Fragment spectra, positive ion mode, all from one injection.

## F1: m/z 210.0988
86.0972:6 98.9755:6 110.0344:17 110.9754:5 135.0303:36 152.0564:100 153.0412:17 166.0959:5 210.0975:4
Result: Main product ions: 153.0412 C5H5N4O2+, 152.0564 C5H6N5O+, 135.0303 C5H3N4O+, 110.0344 C4H4N3O+, 86.0972 C5H12N+. Likely formula C8H11N5O2 ([M+H]+, ion C8H12N5O2+). Class: Imidazopyrimidines. tR 0.4 min.

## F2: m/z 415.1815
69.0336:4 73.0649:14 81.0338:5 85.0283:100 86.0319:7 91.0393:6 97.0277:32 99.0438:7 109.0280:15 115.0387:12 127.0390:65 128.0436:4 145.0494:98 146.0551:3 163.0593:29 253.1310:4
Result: Likely formula C16H30O12 ([M+H]+, ion C16H31O12+). tR 0.6 min.

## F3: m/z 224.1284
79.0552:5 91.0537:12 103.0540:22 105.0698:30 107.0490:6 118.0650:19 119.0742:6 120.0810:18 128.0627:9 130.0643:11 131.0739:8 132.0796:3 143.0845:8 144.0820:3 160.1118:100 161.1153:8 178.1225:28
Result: Composition C12H18NO3+; not identified further. Class: Carboxylic acids and derivatives. tR 1.1 min.

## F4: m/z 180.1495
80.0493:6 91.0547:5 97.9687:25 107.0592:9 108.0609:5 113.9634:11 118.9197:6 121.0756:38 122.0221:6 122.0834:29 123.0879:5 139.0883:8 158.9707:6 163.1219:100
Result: Likely formula C10H17N3 ([M+H]+, ion C10H18N3+). tR 1.3 min.

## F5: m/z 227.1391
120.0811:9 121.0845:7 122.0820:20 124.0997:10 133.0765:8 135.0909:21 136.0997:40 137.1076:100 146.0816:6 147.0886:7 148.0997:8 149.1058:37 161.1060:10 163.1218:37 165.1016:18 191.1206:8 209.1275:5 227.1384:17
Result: Likely formula C11H18N2O3 ([M+H]+, ion C11H19N2O3+). Class: Diazines. tR 2.9 min.

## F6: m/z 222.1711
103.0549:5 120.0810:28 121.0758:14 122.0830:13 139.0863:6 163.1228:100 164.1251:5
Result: Likely formula C11H19N5 ([M+H]+, ion C11H20N5+). Class: Diazines. tR 3.0 min.

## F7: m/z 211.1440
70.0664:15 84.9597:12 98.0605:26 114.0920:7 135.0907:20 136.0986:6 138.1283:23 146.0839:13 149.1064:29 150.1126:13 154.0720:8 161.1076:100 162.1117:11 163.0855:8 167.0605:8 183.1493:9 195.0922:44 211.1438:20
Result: Likely formula C11H18N2O2 ([M+H]+, ion C11H19N2O2+). tR 3.6 min.

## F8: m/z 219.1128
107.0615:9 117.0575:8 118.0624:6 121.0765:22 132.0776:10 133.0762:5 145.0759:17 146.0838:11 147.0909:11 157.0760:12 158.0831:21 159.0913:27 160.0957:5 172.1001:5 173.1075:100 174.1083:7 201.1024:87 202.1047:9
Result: Assigned ions: 201.1024 C12H13N2O+, 173.1075 C11H13N2+, 159.0913 C10H11N2+, 157.0760 C10H9N2+, 145.0759 C9H9N2+, 121.0765 C7H9N2+. Likely formula C12H14N2O2 ([M+H]+, ion C12H15N2O2+). tR 3.9 min.
Chance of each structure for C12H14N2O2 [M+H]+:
  [5-[(3,6-dimethylpyrazin-2-yl)methyl]furan-2-yl]methanol, Cc1cnc(C)c(Cc2ccc(CO)o2)n1: 6%
  [5-[(3,5-dimethylpyrazin-2-yl)methyl]furan-2-yl]methanol, Cc1cnc(Cc2ccc(CO)o2)c(C)n1: 5%
  none of these: 89%

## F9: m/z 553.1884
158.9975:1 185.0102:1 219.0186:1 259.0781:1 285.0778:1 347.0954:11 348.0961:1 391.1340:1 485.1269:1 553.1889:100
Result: Peaks explained: 347.0954 C12H20NaO10+, 259.0781 C9H16NaO7+. Likely formula C24H34O13 ([M+Na]+, ion C24H34NaO13+). tR 3.9 min.

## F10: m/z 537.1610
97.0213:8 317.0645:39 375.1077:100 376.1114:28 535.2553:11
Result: Fragment formulas: 375.1077 C19H19O8+, 317.0645 C16H13O7+. Composition C25H29O13+; not identified further. tR 4.4 min.
Chance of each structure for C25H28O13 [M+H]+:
  Galactobuxin, COc1cc(-c2oc3cc(OC)c(OC)c(O)c3c(=O)c2OC)ccc1OC1OC(CO)C(O)C(O)C1O: 12%
  Caviunin 7-O-glucoside, COc1cc(OC)c(-c2coc3cc(OC4OC(CO)C(O)C(O)C4O)c(OC)c(O)c3c2=O)cc1OC: 8%
  COc1ccc(-c2oc3cc(OCCO)cc(O)c3c(=O)c2OC2OC(CO)C(O)C(O)C2O)cc1OC: 5%
  none of these: 75%

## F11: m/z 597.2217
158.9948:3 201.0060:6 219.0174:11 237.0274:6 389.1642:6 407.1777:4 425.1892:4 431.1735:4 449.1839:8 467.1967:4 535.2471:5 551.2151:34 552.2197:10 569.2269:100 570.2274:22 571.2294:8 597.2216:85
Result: Assigned ions: 569.2269 C31H32F3N2O5+, 551.2151 C31H30F3N2O4+, 237.0274 C11H4F3N2O+. C32H32F3N2O6+ fits the precursor and fragments; [M+H]+ of C32H31F3N2O6. Structure not assigned. tR 4.4 min.

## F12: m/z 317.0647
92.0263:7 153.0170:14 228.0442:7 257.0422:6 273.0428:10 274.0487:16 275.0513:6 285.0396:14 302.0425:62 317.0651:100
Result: Peaks explained: 285.0396 C15H9O6+, 153.0170 C7H5O4+. C16H12O7, seen as [M+H]+. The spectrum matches Isorhamnetin, COc1cc(-c2oc3cc(O)cc(O)c3c(=O)c2O)ccc1O (MSI level 2). The isomer Tamarixetin (COc1ccc(-c2oc3cc(O)cc(O)c3c(=O)c2O)cc1O) fits about as well. Belongs to Phenylpropanoids and polyketides > Flavonoids. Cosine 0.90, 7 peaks. tR 5.2 min.

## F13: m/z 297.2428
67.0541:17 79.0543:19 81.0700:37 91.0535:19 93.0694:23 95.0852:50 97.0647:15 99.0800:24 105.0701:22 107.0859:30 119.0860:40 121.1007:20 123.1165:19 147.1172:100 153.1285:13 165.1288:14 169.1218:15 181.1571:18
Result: Assigned ions: 147.1172 C11H15+, 119.0860 C9H11+, 95.0852 C7H11+, 81.0700 C6H9+. Composition C18H33O3+; not identified further. tR 7.6 min.

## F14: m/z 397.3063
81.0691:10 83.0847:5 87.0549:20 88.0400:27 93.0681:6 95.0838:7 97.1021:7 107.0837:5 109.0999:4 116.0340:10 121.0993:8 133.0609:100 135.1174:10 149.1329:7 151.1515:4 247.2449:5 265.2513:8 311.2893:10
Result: C22H40N2O4, seen as [M+H]+: FA 18:1 amide of asparagine. (N-acyl amide). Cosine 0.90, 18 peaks. tR 7.7 min.

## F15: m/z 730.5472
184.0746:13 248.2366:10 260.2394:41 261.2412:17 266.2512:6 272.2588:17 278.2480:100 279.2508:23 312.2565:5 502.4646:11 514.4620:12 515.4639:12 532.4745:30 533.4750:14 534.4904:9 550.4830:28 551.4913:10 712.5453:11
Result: Main product ions: 550.4830 C34H64NO4+, 278.2480 C18H32NO+. Likely formula C40H75NO10 ([M+H]+, ion C40H76NO10+). Class: Sphingolipids. tR 8.4 min.

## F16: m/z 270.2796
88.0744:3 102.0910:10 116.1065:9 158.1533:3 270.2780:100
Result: Likely formula C17H35NO ([M+H]+, ion C17H36NO+). Class: Fatty Acyls. tR 8.6 min.
Chance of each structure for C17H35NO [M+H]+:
  N-octylnonanamide, CCCCCCCCNC(=O)CCCCCCCC: 47%
  7-methyl-N-octyloctanamide, CCCCCCCCNC(=O)CCCCCC(C)C: 8%
  N-dodecylpentanamide, CCCCCCCCCCCCNC(=O)CCCC: 5%
  none of these: 40%

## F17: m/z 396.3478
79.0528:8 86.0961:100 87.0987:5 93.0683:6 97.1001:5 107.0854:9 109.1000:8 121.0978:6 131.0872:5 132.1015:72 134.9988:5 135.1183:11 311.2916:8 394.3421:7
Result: [M+H]+ of FA 18:1 amide of leucine, C24H45NO3; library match, given at the level the spectrum supports. Class: N-acyl amide. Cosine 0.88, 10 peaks. tR 9.0 min.

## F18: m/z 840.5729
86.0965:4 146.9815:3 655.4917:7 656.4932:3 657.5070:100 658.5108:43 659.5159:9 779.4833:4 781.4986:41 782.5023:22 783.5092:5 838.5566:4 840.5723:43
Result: Fragment formulas: 781.4986 C41H75NaO10P+, 86.0965 C5H12N+. Likely formula C44H84NO10P ([M+Na]+, ion C44H84NNaO10P+). Class: Glycerophospholipids. tR 9.1 min.

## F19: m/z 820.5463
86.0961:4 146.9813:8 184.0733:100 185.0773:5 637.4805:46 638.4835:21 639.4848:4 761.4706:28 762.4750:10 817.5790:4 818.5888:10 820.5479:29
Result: Fragments: 761.4706 C41H71NaO9P+, 146.9813 C2H5NaO4P+, 86.0961 C5H12N+. Composition C44H80NNaO9P+; not identified further. Class: Glycerophospholipids. tR 9.2 min.

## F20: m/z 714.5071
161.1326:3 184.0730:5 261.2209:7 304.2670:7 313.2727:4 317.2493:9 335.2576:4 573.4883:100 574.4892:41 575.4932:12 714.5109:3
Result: Assigned ions: 573.4883 C37H65O4+, 335.2576 C21H35O3+, 313.2727 C19H37O3+, 261.2209 C18H29O+, 184.0730 C5H15NO4P+. Composition C39H73NO8P+; not identified further. Class: Glycerophospholipids. tR 9.4 min.

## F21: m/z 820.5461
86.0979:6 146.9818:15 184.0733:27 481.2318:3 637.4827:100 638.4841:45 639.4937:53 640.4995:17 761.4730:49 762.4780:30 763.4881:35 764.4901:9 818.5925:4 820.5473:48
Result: Likely formula C44H80NO9P ([M+Na]+, ion C44H80NNaO9P+). Class: Glycerophospholipids. tR 9.7 min.

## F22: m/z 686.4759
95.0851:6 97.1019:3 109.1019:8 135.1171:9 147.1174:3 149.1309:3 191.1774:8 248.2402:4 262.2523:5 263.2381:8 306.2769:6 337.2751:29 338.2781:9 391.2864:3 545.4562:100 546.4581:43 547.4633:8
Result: Level 3: PE 32:3 | C37H68NO8P | [M+H]+. tR 9.9 min.

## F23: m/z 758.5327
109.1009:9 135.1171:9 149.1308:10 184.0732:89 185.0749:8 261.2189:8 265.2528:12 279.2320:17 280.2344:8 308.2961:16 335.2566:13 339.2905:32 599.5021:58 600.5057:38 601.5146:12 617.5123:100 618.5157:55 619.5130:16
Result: Composition C41H77NO9P+; not identified further. Class: Glycerophospholipids. tR 10.0 min.

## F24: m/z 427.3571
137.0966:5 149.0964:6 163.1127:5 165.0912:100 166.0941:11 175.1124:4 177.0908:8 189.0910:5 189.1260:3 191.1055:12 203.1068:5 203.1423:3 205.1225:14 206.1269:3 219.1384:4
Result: Peaks explained: 205.1225 C13H17O2+, 165.0912 C10H13O2+. Composition C29H47O2+; not identified further. Class: Prenol lipids. tR 10.2 min.
Chance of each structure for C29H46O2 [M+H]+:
  CC(C)=CCCC(C)=CCCC(C)CCCC1(C)CCc2c(C)c(O)c(C)c(C)c2O1: 48%
  none of these: 52%

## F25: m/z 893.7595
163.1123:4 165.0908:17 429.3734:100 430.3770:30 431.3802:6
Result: Composition C58H101O6+; not identified further. tR 10.6 min.

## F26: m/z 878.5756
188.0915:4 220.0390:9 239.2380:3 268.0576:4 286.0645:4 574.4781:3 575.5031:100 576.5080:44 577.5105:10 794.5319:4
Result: Fragment formulas: 794.5319 C44H77NO9P+, 575.5031 C37H67O4+. Composition C45H85NO13P+; not identified further. Class: Glycerophospholipids. tR 10.6 min.

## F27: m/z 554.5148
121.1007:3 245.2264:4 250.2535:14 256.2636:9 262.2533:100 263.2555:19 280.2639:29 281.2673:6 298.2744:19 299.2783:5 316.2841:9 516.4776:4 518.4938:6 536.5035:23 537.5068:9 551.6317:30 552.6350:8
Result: Main product ions: 536.5035 C34H66NO3+, 280.2639 C18H34NO+, 262.2533 C18H32N+. Composition C34H68NO4+; not identified further. tR 10.6 min.

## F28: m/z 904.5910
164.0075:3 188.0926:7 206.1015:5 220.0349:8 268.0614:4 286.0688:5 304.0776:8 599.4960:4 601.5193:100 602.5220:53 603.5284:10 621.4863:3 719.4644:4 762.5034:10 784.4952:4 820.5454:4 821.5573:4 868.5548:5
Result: Fragment formulas: 601.5193 C39H69O4+, 286.0688 C8H17NO8P+, 206.1015 C8H16NO5+. Composition C47H87NO13P+; not identified further. Class: Glycerophospholipids. tR 10.7 min.

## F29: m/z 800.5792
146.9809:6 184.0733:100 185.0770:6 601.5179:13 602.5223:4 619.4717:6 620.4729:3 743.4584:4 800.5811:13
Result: Lipid PC 36:3;O (C44H82NO9P, [M+H]+); chains and positions are not fixed. tR 13.1 min.

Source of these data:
Source given for the study: food metagenome
Mass spectrometer: maXis
Preparation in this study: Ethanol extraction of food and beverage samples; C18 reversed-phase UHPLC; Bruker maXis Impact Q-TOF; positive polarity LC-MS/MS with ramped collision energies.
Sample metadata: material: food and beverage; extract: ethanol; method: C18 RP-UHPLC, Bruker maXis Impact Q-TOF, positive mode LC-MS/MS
Study: Global Foodomics dataset 3500
